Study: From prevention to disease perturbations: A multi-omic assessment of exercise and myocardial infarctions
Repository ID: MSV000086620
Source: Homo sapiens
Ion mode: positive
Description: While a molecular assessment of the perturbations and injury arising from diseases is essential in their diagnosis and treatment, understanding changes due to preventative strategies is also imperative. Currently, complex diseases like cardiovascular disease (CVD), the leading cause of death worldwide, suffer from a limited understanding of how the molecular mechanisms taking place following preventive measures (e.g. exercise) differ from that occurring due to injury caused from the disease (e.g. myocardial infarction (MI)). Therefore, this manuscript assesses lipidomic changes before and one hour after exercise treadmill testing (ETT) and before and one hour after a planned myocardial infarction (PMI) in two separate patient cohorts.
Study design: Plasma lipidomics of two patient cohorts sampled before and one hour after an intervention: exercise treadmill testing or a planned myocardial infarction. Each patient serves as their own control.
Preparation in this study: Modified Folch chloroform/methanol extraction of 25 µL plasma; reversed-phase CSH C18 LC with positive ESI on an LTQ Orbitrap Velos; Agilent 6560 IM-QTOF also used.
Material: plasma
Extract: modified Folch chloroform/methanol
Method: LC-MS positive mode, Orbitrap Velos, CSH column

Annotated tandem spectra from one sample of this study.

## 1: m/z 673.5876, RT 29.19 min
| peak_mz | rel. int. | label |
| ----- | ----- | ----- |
| 95.0852 | 56 | C7H11+ |
| 109.1010 | 64 | C8H13+ |
| 121.1010 | 39 |  |
| 123.1167 | 33 |  |
| 135.1168 | 94 | C10H15+ |
| 147.1169 | 135 | C11H15+ |
| 149.1324 | 75 | C11H17+ |
| 161.1324 | 153 | C12H17+ |
| 175.1478 | 83 | C13H19+ |
| 215.1797 | 40 | C16H23+ |
| 243.2109 | 37 |  |
| 305.2451 | 999 | C18H34NaO2+ |
| 369.3518 | 386 | C27H45+ |
| 673.5886 | 656 | precursor |
What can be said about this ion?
C45H78NaO2+; most likely C45H78O2 as [M+Na]+. No structure assigned.

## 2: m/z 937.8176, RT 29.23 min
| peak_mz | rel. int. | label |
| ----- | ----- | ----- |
| 265.2526 | 24 | C18H33O+ |
| 603.5348 | 80 | C39H71O4+ |
| 604.5383 | 25 |  |
| 605.5504 | 16 | C39H73O4+ |
| 625.5165 | 104 | C39H70NaO4+ |
| 626.5209 | 32 |  |
| 627.5319 | 20 |  |
| 631.5652 | 16 |  |
| 633.5817 | 153 | C41H77O4+ |
| 634.5858 | 49 |  |
| 653.5474 | 21 | C41H74NaO4+ |
| 655.5637 | 165 |  |
| 656.5676 | 56 |  |
| 937.8196 | 999 | precursor |
What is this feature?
C59H110NaO6+; most likely C59H110O6 as [M+Na]+. No structure assigned.

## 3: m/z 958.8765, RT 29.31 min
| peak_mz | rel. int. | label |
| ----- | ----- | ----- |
| 601.5416 | 999 | C36H73O6+ |
| 602.3766 | 30 |  |
| 659.7022 | 769 |  |
| 661.5769 | 777 | C42H77O5+ |
| 662.4807 | 20 |  |
| 685.6159 | 25 |  |
| 923.8613 | 66 |  |
| 941.8489 | 417 | C61H113O6+ |
What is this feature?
C61H116NO6+; most likely C61H112O6 as [M+NH4]+. No structure assigned.

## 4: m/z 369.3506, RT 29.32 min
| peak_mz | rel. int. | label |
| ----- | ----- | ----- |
| 95.0853 | 85 | C7H11+ |
| 109.1011 | 103 | C8H13+ |
| 135.1169 | 166 | C10H15+ |
| 147.1169 | 199 | C11H15+ |
| 149.1325 | 102 | C11H17+ |
| 161.1325 | 232 | C12H17+ |
| 175.1481 | 109 | C13H19+ |
| 189.1639 | 72 | C14H21+ |
| 203.1795 | 64 | C15H23+ |
| 215.1794 | 78 | C16H23+ |
| 243.2107 | 79 | C18H27+ |
| 257.2263 | 66 | C19H29+ |
| 259.2421 | 85 | C19H31+ |
| 369.3518 | 999 | precursor |
Annotation?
Composition C27H45+; not identified further.

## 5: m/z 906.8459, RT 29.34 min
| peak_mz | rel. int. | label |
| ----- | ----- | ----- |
| 95.0852 | 146 | C7H11+ |
| 97.1009 | 90 | C7H13+ |
| 109.1010 | 121 | C8H13+ |
| 111.1166 | 47 | C8H15+ |
| 121.1013 | 53 | C9H13+ |
| 123.1166 | 68 | C9H15+ |
| 135.1167 | 53 | C10H15+ |
| 247.2416 | 44 | C18H31+ |
| 265.2525 | 132 | C18H33O+ |
| 267.2677 | 81 | C18H35O+ |
| 577.5183 | 381 | C37H69O4+ |
| 605.5503 | 999 | C39H73O4+ |
| 607.5654 | 798 | C39H75O4+ |
| 633.5812 | 395 | C41H77O4+ |
Identity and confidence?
triacylglycerol; TG 54:1; C57H108O6; [M+NH4]+. Sum composition; the individual chains are not resolved.

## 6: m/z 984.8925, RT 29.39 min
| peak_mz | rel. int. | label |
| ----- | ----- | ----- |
| 95.0853 | 146 | C7H11+ |
| 109.1016 | 99 | C8H13+ |
| 144.9715 | 72 |  |
| 228.0733 | 80 |  |
| 263.2355 | 148 |  |
| 348.3420 | 78 |  |
| 352.3203 | 78 | C22H42NO2+ |
| 461.3971 | 82 | C30H53O3+ |
| 584.7026 | 100 |  |
| 599.5018 | 526 | C39H67O4+ |
| 687.6270 | 999 | C45H83O4+ |
| 731.4991 | 88 |  |
| 732.4962 | 162 |  |
| 733.4927 | 121 |  |
What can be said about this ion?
[M+NH4]+ of TG 60:4, C63H114O6 (rule-based lipid annotation). Sum composition; the individual chains are not resolved.

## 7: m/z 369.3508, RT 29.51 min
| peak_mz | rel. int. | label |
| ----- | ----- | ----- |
| 95.0853 | 47 | C7H11+ |
| 109.1011 | 64 | C8H13+ |
| 135.1169 | 107 | C10H15+ |
| 147.1169 | 138 | C11H15+ |
| 149.1325 | 67 | C11H17+ |
| 161.1325 | 156 | C12H17+ |
| 175.1481 | 75 | C13H19+ |
| 189.1639 | 49 | C14H21+ |
| 215.1796 | 54 | C16H23+ |
| 243.2107 | 64 | C18H27+ |
| 257.2266 | 51 | C19H29+ |
| 259.2422 | 57 | C19H31+ |
| 287.2734 | 46 | C21H35+ |
| 369.3517 | 999 | precursor |
What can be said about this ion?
Composition C27H45+; not identified further.

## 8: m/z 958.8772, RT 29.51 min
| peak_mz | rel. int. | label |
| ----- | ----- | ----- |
| 95.0852 | 332 | C7H11+ |
| 97.1009 | 139 | C7H13+ |
| 109.1010 | 242 | C8H13+ |
| 121.1010 | 172 | C9H13+ |
| 123.1168 | 155 | C9H15+ |
| 135.1168 | 152 | C10H15+ |
| 263.2369 | 140 | C18H31O+ |
| 265.2524 | 160 | C18H33O+ |
| 573.4874 | 305 | C37H65O4+ |
| 601.5187 | 999 | C39H69O4+ |
| 659.5967 | 830 | C43H79O4+ |
| 661.6129 | 883 | C43H81O4+ |
| 663.6289 | 368 | C43H83O4+ |
| 685.6122 | 263 | C45H81O4+ |
Best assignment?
[M+NH4]+ of TG 58:3, C61H112O6 (rule-based lipid annotation). Only the total of carbons and double bonds is known.
